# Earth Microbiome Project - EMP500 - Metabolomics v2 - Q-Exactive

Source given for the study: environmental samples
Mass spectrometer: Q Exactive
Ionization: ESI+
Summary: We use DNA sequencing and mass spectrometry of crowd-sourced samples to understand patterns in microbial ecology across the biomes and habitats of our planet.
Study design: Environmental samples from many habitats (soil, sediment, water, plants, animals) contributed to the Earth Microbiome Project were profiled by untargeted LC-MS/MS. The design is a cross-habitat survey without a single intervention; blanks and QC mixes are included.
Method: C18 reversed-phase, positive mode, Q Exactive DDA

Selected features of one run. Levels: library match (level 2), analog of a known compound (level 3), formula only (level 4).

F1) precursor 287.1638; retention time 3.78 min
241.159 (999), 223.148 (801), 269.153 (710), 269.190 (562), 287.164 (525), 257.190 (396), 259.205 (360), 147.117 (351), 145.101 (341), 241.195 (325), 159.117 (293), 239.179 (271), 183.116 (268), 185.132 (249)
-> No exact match. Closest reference: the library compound, CC1(C(=O)O)CCCC2(C)C1CCC13CC(CCC21)C1(CO)OC31 ([M+H-H2O]+ 317.2111), shifted by -30.0470 (-C2H6). (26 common, 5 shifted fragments) Ion formula C18H23O3+. Treat the relationship as a lead only.
Peak assignments: 287.164 C18H23O3+ (precursor) | 269.153 C18H21O2+ (H2O lost) | 241.159 C17H21O+ (CH2O2 lost) | 223.148 C17H19+ (CH2O2 + H2O lost) | 185.132 C14H17+ (C4H6O3 lost) | 183.116 C14H15+ (C4H8O3 lost) | 159.117 C12H15+ (C6H8O3 lost) | 147.117 C11H15+ (C7H8O3 lost) | 145.101 C11H13+ (C7H10O3 lost)

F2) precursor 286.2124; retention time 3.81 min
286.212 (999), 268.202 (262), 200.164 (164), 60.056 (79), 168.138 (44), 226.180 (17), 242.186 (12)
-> Ion C14H28N3O3+, likely [M+H]+ of C14H27N3O3; structure open.
Peak assignments: 286.212 C14H28N3O3+ (precursor) | 268.202 C14H26N3O2+ (H2O lost) | 242.186 C12H24N3O2+ (C2H4O lost) | 226.180 C13H24NO2+ (CH4N2O lost) | 200.164 C11H22NO2+ (C3H6N2O lost) | 168.138 C10H18NO+ (C4H10N2O2 lost)

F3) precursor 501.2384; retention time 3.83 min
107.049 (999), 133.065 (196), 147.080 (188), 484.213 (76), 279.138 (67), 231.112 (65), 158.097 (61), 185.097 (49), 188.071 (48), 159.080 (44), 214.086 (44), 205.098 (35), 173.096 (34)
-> Tentative composition C30H33N2O5+.
Peak assignments: 484.213 C30H30NO5+ (NH3 lost) | 279.138 C19H19O2+ | 231.112 C13H15N2O2+ | 214.086 C13H12NO2+ | 188.071 C11H10NO2+ | 185.097 C13H13O+ | 159.080 C11H11O+ | 158.097 C11H12N+ | 147.080 C10H11O+ | 133.065 C9H9O+ | 107.049 C7H7O+

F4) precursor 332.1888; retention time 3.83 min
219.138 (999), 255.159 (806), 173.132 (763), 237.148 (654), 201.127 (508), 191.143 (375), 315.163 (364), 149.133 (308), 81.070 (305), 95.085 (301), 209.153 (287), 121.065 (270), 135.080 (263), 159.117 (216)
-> Ion formula C16H30NO4S+; adduct and structure open.
Peak assignments: 315.163 C16H27O4S+ (NH3 lost) | 255.159 C14H23O4+ (C2H7NS lost) | 237.148 C14H21O3+ (C2H9NOS lost) | 219.138 C14H19O2+ (C2H11NO2S lost) | 209.153 C13H21O2+ (C3H9NO2S lost) | 201.127 C14H17O+ (C2H13NO3S lost) | 191.143 C13H19O+ (C3H11NO3S lost) | 173.132 C13H17+ (C3H13NO4S lost) | 159.117 C12H15+ (C4H15NO4S lost) | 149.133 C11H17+ (C5H13NO4S lost) | 135.080 C9H11O+ (C7H19NO3S lost) | 121.065 C8H9O+ | 95.085 C7H11+ | 81.070 C6H9+

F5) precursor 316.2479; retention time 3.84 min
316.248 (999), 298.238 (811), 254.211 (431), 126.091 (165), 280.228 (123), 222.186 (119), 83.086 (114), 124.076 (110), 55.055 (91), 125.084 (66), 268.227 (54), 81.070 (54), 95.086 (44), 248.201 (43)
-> Ion formula C17H34NO4+; adduct and structure open.
Peak assignments: 316.248 C17H34NO4+ (precursor) | 298.238 C17H32NO3+ (H2O lost) | 280.228 C17H30NO2+ (2 H2O lost) | 268.227 C16H30NO2+ (CH4O2 lost) | 254.211 C15H28NO2+ (C2H6O2 lost) | 248.201 C16H26NO+ (CH8O3 lost) | 222.186 C14H24NO+ (C3H10O3 lost) | 126.091 C7H12NO+ (C10H22O3 lost) | 124.076 C7H10NO+ (C10H24O3 lost) | 95.086 C7H11+ | 83.086 C6H11+ | 81.070 C6H9+ | 55.055 C4H7+

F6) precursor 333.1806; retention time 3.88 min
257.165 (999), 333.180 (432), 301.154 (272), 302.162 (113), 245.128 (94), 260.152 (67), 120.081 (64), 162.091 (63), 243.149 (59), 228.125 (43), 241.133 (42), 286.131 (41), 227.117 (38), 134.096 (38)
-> Ion C18H25N2O4+, likely [M+H]+ of C18H24N2O4; structure open.
Peak assignments: 333.180 C18H25N2O4+ (precursor) | 302.162 C17H22N2O3+• | 301.154 C17H21N2O3+ (CH4O lost) | 257.165 C16H21N2O+ (C2H4O3 lost) | 245.128 C14H17N2O2+ (C4H8O2 lost) | 243.149 C15H19N2O+ (C3H6O3 lost) | 241.133 C15H17N2O+ (C3H8O3 lost) | 162.091 C10H12NO+ (C8H13NO3 lost) | 120.081 C8H10N+

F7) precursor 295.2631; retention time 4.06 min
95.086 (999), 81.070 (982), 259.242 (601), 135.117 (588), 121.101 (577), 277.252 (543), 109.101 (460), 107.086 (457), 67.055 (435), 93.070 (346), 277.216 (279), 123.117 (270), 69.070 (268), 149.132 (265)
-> Ion formula C19H35O2+; adduct and structure open.
Peak assignments: 277.252 C19H33O+ (H2O lost) | 259.242 C19H31+ (2 H2O lost) | 149.132 C11H17+ (C8H18O2 lost) | 123.117 C9H15+ (C10H20O2 lost) | 109.101 C8H13+ (C11H22O2 lost) | 107.086 C8H11+ (C11H24O2 lost) | 95.086 C7H11+ | 93.070 C7H9+ | 81.070 C6H9+ | 69.070 C5H9+ | 67.055 C5H7+

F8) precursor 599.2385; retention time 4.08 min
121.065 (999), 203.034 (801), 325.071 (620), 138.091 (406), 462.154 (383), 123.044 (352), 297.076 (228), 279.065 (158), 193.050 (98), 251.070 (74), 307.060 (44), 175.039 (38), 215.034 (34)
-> Ion C34H35N2O8+, likely [M+H]+ of C34H34N2O8; structure open.
Structure candidates for C34H34N2O8 [M+H]+, most likely first: O=C(NCCc1ccc(O)cc1)C(=Cc1ccc(O)c(O)c1)C(Cc1ccc(O)c(O)c1)C(=O)NCCc1ccc(O)cc1 (in silico), p=0.16 | O=C(NCCc1ccc(O)cc1)C1Cc2cc(O)c(O)cc2C(c2ccc(O)c(O)c2)C1C(=O)NCCc1ccc(O)cc1 (in silico), p=0.04 | something else, p=0.80
Peak assignments: 462.154 C26H24NO7+ (C8H11NO lost) | 325.071 C18H13O6+ | 307.060 C18H11O5+ | 297.076 C17H13O5+ | 279.065 C17H11O4+ | 251.070 C16H11O3+ | 203.034 C11H7O4+ | 193.050 C10H9O4+ | 138.091 C8H12NO+ | 123.044 C7H7O2+ | 121.065 C8H9O+

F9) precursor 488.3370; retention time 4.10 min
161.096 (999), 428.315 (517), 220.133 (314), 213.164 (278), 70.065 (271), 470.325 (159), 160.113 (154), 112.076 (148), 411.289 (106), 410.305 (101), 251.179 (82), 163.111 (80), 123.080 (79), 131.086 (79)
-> Ion formula C29H46NO5+; adduct and structure open. Class: Steroids and steroid derivatives.
Peak assignments: 470.325 C29H44NO4+ (H2O lost) | 428.315 C27H42NO3+ (C2H4O2 lost) | 411.289 C27H39O3+ (C2H7NO2 lost) | 410.305 C27H40NO2+ (C2H6O3 lost) | 251.179 C19H23+ | 220.133 C13H18NO2+ | 213.164 C16H21+ | 163.111 C11H15O+ | 161.096 C11H13O+ | 160.113 C11H14N+ | 131.086 C10H11+ | 123.080 C8H11O+ | 112.076 C6H10NO+ | 70.065 C4H8N+

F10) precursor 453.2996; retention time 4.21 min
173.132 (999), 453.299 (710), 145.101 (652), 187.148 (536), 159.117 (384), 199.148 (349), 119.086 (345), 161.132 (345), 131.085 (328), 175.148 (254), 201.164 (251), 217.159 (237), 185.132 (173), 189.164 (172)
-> Ion formula C29H41O4+; adduct and structure open.
Peak assignments: 453.299 C29H41O4+ (precursor) | 217.159 C15H21O+ | 201.164 C15H21+ | 199.148 C15H19+ | 189.164 C14H21+ | 187.148 C14H19+ | 185.132 C14H17+ | 175.148 C13H19+ | 173.132 C13H17+ | 161.132 C12H17+ | 159.117 C12H15+ | 145.101 C11H13+ | 131.085 C10H11+ | 119.086 C9H11+

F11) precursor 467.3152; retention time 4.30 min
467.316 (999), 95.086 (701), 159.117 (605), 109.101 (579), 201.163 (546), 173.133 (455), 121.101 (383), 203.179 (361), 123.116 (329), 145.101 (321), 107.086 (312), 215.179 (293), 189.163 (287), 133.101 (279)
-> Ion formula C30H43O4+; adduct and structure open.
Peak assignments: 467.316 C30H43O4+ (precursor) | 215.179 C16H23+ | 203.179 C15H23+ | 201.163 C15H21+ | 189.163 C14H21+ | 173.133 C13H17+ | 159.117 C12H15+ | 145.101 C11H13+ | 133.101 C10H13+ | 123.116 C9H15+ | 109.101 C8H13+ | 107.086 C8H11+ | 95.086 C7H11+

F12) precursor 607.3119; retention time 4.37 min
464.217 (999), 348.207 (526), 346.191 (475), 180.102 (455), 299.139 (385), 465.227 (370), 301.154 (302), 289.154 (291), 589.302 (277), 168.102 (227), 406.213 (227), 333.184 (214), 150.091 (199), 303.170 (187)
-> Ion C33H43N4O7+, likely [M+H]+ of C33H42N4O7; structure open.
Peak assignments: 589.302 C33H41N4O6+ (H2O lost) | 465.227 C28H33O6+ (C5H10N4O lost) | 464.217 C26H30N3O5+ (C7H13NO2 lost) | 406.213 C24H28N3O3+ | 348.207 C22H26N3O+ | 346.191 C22H24N3O+ | 333.184 C23H25O2+ | 303.170 C17H23N2O3+ | 301.154 C17H21N2O3+ | 299.139 C17H19N2O3+ | 289.154 C16H21N2O3+ | 180.102 C10H14NO2+ | 168.102 C9H14NO2+ | 150.091 C9H12NO+

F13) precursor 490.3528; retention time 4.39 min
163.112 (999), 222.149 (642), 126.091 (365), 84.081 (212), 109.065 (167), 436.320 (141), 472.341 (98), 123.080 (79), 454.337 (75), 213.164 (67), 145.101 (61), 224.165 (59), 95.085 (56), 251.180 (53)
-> Tentative composition C29H48NO5+.
Peak assignments: 472.341 C29H46NO4+ (H2O lost) | 436.320 C29H42NO2+ (3 H2O lost) | 251.180 C19H23+ | 224.165 C13H22NO2+ | 222.149 C13H20NO2+ | 213.164 C16H21+ | 163.112 C11H15O+ | 145.101 C11H13+ | 126.091 C7H12NO+ | 123.080 C8H11O+ | 109.065 C7H9O+ | 95.085 C7H11+ | 84.081 C5H10N+

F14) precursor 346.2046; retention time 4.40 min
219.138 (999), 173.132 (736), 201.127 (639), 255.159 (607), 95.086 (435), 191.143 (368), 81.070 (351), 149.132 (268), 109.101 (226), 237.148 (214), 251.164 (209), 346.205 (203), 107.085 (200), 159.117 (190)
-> The ion is best explained as C17H32NO4S+.
Peak assignments: 346.205 C17H32NO4S+ (precursor) | 255.159 C14H23O4+ (C3H9NS lost) | 251.164 C15H23O3+ (C2H9NOS lost) | 237.148 C14H21O3+ (C3H11NOS lost) | 219.138 C14H19O2+ (C3H13NO2S lost) | 201.127 C14H17O+ (C3H15NO3S lost) | 191.143 C13H19O+ (C4H13NO3S lost) | 173.132 C13H17+ (C4H15NO4S lost) | 159.117 C12H15+ (C5H17NO4S lost) | 149.132 C11H17+ (C6H15NO4S lost) | 109.101 C8H13+ | 107.085 C8H11+ | 95.086 C7H11+ | 81.070 C6H9+

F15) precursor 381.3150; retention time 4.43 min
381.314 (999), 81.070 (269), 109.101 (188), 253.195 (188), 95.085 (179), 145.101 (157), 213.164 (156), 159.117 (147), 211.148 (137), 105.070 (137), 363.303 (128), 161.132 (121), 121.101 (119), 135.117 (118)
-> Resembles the [M+H-H2O]+ spectrum of 24-oxocholesterol (LMST01010133) (CC(C)C(=O)CCC(C)C1CCC2C3CC=C4CC(O)CCC4(C)C3CCC12C, m/z 383.3308); the precursor differs by -H2. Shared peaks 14, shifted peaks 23. That gives C27H41O+. The scaffold is a hypothesis.
Peak assignments: 381.314 C27H41O+ (precursor) | 253.195 C19H25+ (C8H16O lost) | 213.164 C16H21+ (C11H20O lost) | 211.148 C16H19+ (C11H22O lost) | 161.132 C12H17+ | 159.117 C12H15+ | 145.101 C11H13+ | 109.101 C8H13+ | 105.070 C8H9+ | 95.085 C7H11+ | 81.070 C6H9+

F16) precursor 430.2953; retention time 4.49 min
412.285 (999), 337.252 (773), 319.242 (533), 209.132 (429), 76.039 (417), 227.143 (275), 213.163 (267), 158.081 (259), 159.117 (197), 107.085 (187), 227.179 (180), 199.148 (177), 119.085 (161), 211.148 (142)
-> Putatively glycocholic acid (C26H43NO6, [M+H-2H2O]+): CC(CCC(=O)NCC(=O)O)C1CCC2C3C(O)CC4CC(O)CCC4(C)C3CC(O)C12C.
Peak assignments: 412.285 C26H38NO3+ (H2O lost) | 337.252 C24H33O+ (C2H7NO3 lost) | 319.242 C24H31+ (C2H9NO4 lost) | 227.179 C17H23+ | 227.143 C16H19O+ | 213.163 C16H21+ | 211.148 C16H19+ | 209.132 C16H17+ | 199.148 C15H19+ | 159.117 C12H15+ | 158.081 C7H12NO3+ from *C(C)CCC(=O)NCC(=O)O | 119.085 C9H11+ | 107.085 C8H11+ | 76.039 C2H6NO2+

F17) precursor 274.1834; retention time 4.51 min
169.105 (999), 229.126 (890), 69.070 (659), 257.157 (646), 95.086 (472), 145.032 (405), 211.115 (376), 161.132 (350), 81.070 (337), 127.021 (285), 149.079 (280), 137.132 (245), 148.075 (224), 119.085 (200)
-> Ion formula C14H28NO2S+; adduct and structure open.
Peak assignments: 257.157 C14H25O2S+ (NH3 lost) | 229.126 C12H21O2S+ (C2H7N lost) | 211.115 C12H19OS+ (C2H9NO lost) | 169.105 C10H17S+ (C4H11NO2 lost) | 161.132 C12H17+ (C2H11NO2S lost) | 145.032 C6H9O2S+ (C8H19N lost) | 137.132 C10H17+ (C4H11NO2S lost) | 127.021 C6H7OS+ (C8H21NO lost) | 119.085 C9H11+ (C5H17NO2S lost) | 95.086 C7H11+ (C7H17NO2S lost) | 81.070 C6H9+ (C8H19NO2S lost) | 69.070 C5H9+

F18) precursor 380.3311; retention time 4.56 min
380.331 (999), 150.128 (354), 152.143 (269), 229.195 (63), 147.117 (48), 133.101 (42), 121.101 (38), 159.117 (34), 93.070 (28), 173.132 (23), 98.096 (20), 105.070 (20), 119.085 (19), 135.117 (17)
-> Precursor ion composition C27H42N+; no structure assigned.
Peak assignments: 380.331 C27H42N+ (precursor) | 229.195 C17H25+ (C10H17N lost) | 173.132 C13H17+ | 159.117 C12H15+ | 152.143 C10H18N+ | 150.128 C10H16N+ | 147.117 C11H15+ | 133.101 C10H13+ | 119.085 C9H11+ | 105.070 C8H9+ | 98.096 C6H12N+ | 93.070 C7H9+

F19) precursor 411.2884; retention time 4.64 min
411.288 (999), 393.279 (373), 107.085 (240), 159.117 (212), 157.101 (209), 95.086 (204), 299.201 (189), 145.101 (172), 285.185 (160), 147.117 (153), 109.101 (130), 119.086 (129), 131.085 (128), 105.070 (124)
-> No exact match. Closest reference: 9-acetyl-17-hydroxy-10,14-dimethyl-20-oxahexacyclo[11.9.0.0<2,10>.0<4,9>.0<14, 19>.0<19,21>]docosane, CC(=O)C12CCCCC1CC1C3CC4OC45CC(O)CCC5(C)C3CCC12C ([M+H-H2O]+ 369.2788), shifted by +42.0106 (+C2H2O). 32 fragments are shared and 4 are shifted. That gives C27H39O3+. The scaffold is a hypothesis.
Peak assignments: 411.288 C27H39O3+ (precursor) | 393.279 C27H37O2+ (H2O lost) | 159.117 C12H15+ | 157.101 C12H13+ | 147.117 C11H15+ | 145.101 C11H13+ | 131.085 C10H11+ | 119.086 C9H11+ | 109.101 C8H13+ | 107.085 C8H11+ | 105.070 C8H9+ | 95.086 C7H11+

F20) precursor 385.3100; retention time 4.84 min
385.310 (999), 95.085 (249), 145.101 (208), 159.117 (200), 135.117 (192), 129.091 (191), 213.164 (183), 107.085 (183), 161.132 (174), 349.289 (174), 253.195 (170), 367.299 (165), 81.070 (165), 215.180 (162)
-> Level 3: related to the [M+H-H2O]+ ion of 24-oxocholesterol (LMST01010133), CC(C)C(=O)CCC(C)C1CCC2C3CC=C4CC(O)CCC4(C)C3CCC12C, with +O -CH2 (+1.9793 Da). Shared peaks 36, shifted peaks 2. Ion formula C26H41O2+. The scaffold is a hypothesis.
Peak assignments: 385.310 C26H41O2+ (precursor) | 367.299 C26H39O+ (H2O lost) | 253.195 C19H25+ (C7H16O2 lost) | 215.180 C16H23+ (C10H18O2 lost) | 213.164 C16H21+ (C10H20O2 lost) | 161.132 C12H17+ | 159.117 C12H15+ | 145.101 C11H13+ | 129.091 C7H13O2+ | 107.085 C8H11+ | 95.085 C7H11+ | 81.070 C6H9+

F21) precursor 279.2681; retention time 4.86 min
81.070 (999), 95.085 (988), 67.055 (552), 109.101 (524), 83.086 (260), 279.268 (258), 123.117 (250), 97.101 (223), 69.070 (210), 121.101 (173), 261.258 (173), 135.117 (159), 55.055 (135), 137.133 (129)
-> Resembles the [M+H-H2O]+ spectrum of FA 20:2;O (m/z 307.2632); the precursor differs by -CO. 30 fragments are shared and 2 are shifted. That gives C19H35O+. The scaffold is a hypothesis.
Peak assignments: 279.268 C19H35O+ (precursor) | 261.258 C19H33+ (H2O lost) | 137.133 C10H17+ (C9H18O lost) | 123.117 C9H15+ (C10H20O lost) | 109.101 C8H13+ (C11H22O lost) | 97.101 C7H13+ (C12H22O lost) | 95.085 C7H11+ (C12H24O lost) | 83.086 C6H11+ (C13H24O lost) | 81.070 C6H9+ (C13H26O lost) | 69.070 C5H9+ | 67.055 C5H7+ | 55.055 C4H7+

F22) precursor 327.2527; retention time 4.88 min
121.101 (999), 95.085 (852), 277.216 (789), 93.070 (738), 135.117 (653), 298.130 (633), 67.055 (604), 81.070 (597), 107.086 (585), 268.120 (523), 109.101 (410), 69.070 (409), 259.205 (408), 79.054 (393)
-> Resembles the [M+H]+ spectrum of FA 18:2;O (m/z 297.2424); the precursor differs by +CH2O. 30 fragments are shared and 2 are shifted. That gives C19H34O4 ([M+H]+). The scaffold is a hypothesis.
Peak assignments: 109.101 C8H13+ | 107.086 C8H11+ | 95.085 C7H11+ | 93.070 C7H9+ | 81.070 C6H9+ | 79.054 C6H7+ | 69.070 C5H9+ | 67.055 C5H7+

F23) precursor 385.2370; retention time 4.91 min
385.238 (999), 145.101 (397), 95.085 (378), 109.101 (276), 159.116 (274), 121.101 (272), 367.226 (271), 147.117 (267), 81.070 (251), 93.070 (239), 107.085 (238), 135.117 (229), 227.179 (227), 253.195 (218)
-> [M+H]+ of C24H32O4. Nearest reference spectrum Resibufogenin, CC12CCC(O)CC1CCC1C2CCC2(C)C(c3ccc(=O)oc3)CC3OC312; the fit is partial, so an isomer is as likely.
Peak assignments: 385.238 C24H33O4+ (precursor) | 253.195 C19H25+ (C5H8O4 lost) | 159.116 C12H15+ | 147.117 C11H15+ | 145.101 C11H13+ | 109.101 C8H13+ | 107.085 C8H11+ | 95.085 C7H11+ | 93.070 C7H9+ | 81.070 C6H9+

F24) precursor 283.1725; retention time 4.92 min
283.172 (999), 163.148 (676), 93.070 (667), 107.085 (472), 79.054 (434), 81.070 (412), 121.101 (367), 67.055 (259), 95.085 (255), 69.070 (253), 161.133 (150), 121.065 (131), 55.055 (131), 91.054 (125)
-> Ion formula C16H27O2S+; adduct and structure open. This ion alone may not settle the call.
Peak assignments: 283.172 C16H27O2S+ (precursor) | 163.148 C12H19+ (C4H8O2S lost) | 161.133 C12H17+ (C4H10O2S lost) | 121.065 C8H9O+ (C8H18OS lost) | 107.085 C8H11+ (C8H16O2S lost) | 95.085 C7H11+ (C9H16O2S lost) | 93.070 C7H9+ (C9H18O2S lost) | 91.054 C7H7+ (C9H20O2S lost) | 81.070 C6H9+ | 79.054 C6H7+ | 69.070 C5H9+ | 67.055 C5H7+ | 55.055 C4H7+

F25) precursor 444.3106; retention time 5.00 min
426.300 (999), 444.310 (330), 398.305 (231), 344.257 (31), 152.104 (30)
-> Ion formula C27H42NO4+; adduct and structure open.
Peak assignments: 444.310 C27H42NO4+ (precursor) | 426.300 C27H40NO3+ (H2O lost) | 398.305 C26H40NO2+ (CH2O2 lost)

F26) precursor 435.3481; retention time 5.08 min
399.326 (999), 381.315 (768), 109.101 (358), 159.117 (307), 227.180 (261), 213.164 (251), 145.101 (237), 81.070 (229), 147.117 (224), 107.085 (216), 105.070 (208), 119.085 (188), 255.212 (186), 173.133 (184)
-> Ion formula C27H47O4+; adduct and structure open.
Peak assignments: 399.326 C27H43O2+ (2 H2O lost) | 381.315 C27H41O+ (3 H2O lost) | 227.180 C17H23+ | 213.164 C16H21+ | 173.133 C13H17+ | 159.117 C12H15+ | 147.117 C11H15+ | 145.101 C11H13+ | 119.085 C9H11+ | 109.101 C8H13+ | 107.085 C8H11+ | 105.070 C8H9+ | 81.070 C6H9+

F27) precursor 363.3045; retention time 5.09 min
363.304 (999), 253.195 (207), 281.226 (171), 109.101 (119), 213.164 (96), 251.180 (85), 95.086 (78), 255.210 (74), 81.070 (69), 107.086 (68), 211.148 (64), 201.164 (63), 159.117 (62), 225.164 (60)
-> Ion formula C27H39+; adduct and structure open.
Peak assignments: 363.304 C27H39+ (precursor) | 281.226 C21H29+ (C6H10 lost) | 255.210 C19H27+ (C8H12 lost) | 253.195 C19H25+ (C8H14 lost) | 251.180 C19H23+ (C8H16 lost) | 225.164 C17H21+ (C10H18 lost) | 213.164 C16H21+ (C11H18 lost) | 211.148 C16H19+ (C11H20 lost) | 201.164 C15H21+ (C12H18 lost) | 159.117 C12H15+ | 109.101 C8H13+ | 107.086 C8H11+ | 95.086 C7H11+ | 81.070 C6H9+

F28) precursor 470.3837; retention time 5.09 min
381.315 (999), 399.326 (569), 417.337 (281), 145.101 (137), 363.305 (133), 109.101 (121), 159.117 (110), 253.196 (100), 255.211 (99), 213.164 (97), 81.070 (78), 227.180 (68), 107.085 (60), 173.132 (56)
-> Ion formula C27H52NO5+; adduct and structure open.
Peak assignments: 417.337 C27H45O3+ (2 H2O + NH3 lost) | 399.326 C27H43O2+ (H9NO3 lost) | 381.315 C27H41O+ (H11NO4 lost) | 255.211 C19H27+ | 253.196 C19H25+ | 227.180 C17H23+ | 213.164 C16H21+ | 173.132 C13H17+ | 159.117 C12H15+ | 145.101 C11H13+ | 109.101 C8H13+ | 107.085 C8H11+ | 81.070 C6H9+

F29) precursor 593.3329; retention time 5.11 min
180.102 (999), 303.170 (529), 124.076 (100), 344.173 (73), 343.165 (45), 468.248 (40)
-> Ion C33H45N4O6+, likely [M+H]+ of C33H44N4O6; structure open. Class: Tetrapyrroles and derivatives.
Structure candidates for C33H44N4O6 [M+H]+, most likely first: Urobilinogen, CCC1=C(C)C(Cc2[nH]c(Cc3[nH]c(CC4NC(=O)C(C)=C4CC)c(C)c3CCC(=O)O)c(CCC(=O)O)c2C)NC1=O, p=0.54 | CCC1=C(C)C(Cc2[nH]c(Cc3[nH]c(CC4NC(=O)C(CC)=C4C)c(C)c3CCC(=O)O)c(CCC(=O)O)c2C)NC1=O, p=0.06 | something else, p=0.40
Peak assignments: 343.165 C19H23N2O4+ | 303.170 C17H23N2O3+ | 180.102 C10H14NO2+ | 124.076 C7H10NO+

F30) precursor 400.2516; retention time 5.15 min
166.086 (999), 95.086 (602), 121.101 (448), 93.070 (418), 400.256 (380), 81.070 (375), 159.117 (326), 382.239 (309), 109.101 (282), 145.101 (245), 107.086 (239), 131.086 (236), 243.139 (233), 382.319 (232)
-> Formula C21H37NO4S ([M+H]+), rings plus double bonds: 4. No structure assigned.
Peak assignments: 400.256 C21H38NO4S+ (precursor) | 166.086 C9H12NO2+ | 159.117 C12H15+ | 145.101 C11H13+ | 131.086 C10H11+ | 109.101 C8H13+ | 107.086 C8H11+ | 95.086 C7H11+ | 93.070 C7H9+ | 81.070 C6H9+

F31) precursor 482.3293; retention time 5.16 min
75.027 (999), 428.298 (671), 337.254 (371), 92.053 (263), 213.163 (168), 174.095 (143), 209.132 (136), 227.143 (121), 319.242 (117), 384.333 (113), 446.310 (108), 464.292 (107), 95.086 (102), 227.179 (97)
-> Ion C27H48NO4S+, likely [M+H]+ of C27H47NO4S; structure open. Class: Steroids and steroid derivatives.
Structure candidates for C27H47NO4S [M+H]+, most likely first: CSCCNC(=O)CCC(C)C1CCC2C3C(O)CC4CC(O)CCC4(C)C3CC(O)C12C, p=0.45 | CSCCNC(=O)CCC(C)C1CCC2C3C(O)C(O)C4CC(O)CCC4(C)C3CCC12C, p=0.14 | CSCCNC(=O)CCC(C)C1C(O)CC2C3C(O)CC4CC(O)CCC4(C)C3CCC21C (in silico), p=0.03 | something else, p=0.38
Peak assignments: 428.298 C27H42NOS+ (3 H2O lost) | 319.242 C24H31+ (C3H17NO4S lost) | 227.179 C17H23+ | 227.143 C16H19O+ | 213.163 C16H21+ | 209.132 C16H17+ | 174.095 C8H16NOS+ | 95.086 C7H11+ | 92.053 C3H10NS+ | 75.027 C3H7S+

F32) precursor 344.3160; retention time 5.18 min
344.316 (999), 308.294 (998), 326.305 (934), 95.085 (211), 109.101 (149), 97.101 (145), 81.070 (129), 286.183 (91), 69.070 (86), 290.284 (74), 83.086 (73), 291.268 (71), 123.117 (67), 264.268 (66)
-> Ion C20H42NO3+, likely [M+H]+ of C20H41NO3; structure open.
Peak assignments: 344.316 C20H42NO3+ (precursor) | 326.305 C20H40NO2+ (H2O lost) | 308.294 C20H38NO+ (2 H2O lost) | 291.268 C20H35O+ (2 H2O + NH3 lost) | 290.284 C20H36N+ (3 H2O lost) | 264.268 C18H34N+ (C2H8O3 lost) | 123.117 C9H15+ | 109.101 C8H13+ | 97.101 C7H13+ | 95.085 C7H11+ | 83.086 C6H11+ | 81.070 C6H9+ | 69.070 C5H9+

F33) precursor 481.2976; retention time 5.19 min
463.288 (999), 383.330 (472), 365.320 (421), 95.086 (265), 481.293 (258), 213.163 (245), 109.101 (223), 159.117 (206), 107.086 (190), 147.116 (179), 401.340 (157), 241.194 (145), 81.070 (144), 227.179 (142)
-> Ion C27H45O5S+, likely [M+H-2H2O]+ of C27H48O7S; structure open. Class: Steroids and steroid derivatives.
Structure candidates for C27H48O7S [M+H-2H2O]+, most likely first: CC(CCCC(C)C1CCC2C3C(O)CC4CC(O)CCC4(C)C3CC(O)C12C)COS(=O)(=O)O (in silico), p=0.10 | something else, p=0.90
Peak assignments: 481.293 C27H45O5S+ (precursor) | 463.288 C27H43O4S+ (H2O lost) | 241.194 C18H25+ | 227.179 C17H23+ | 213.163 C16H21+ | 159.117 C12H15+ | 147.116 C11H15+ | 109.101 C8H13+ | 107.086 C8H11+ | 95.086 C7H11+ | 81.070 C6H9+
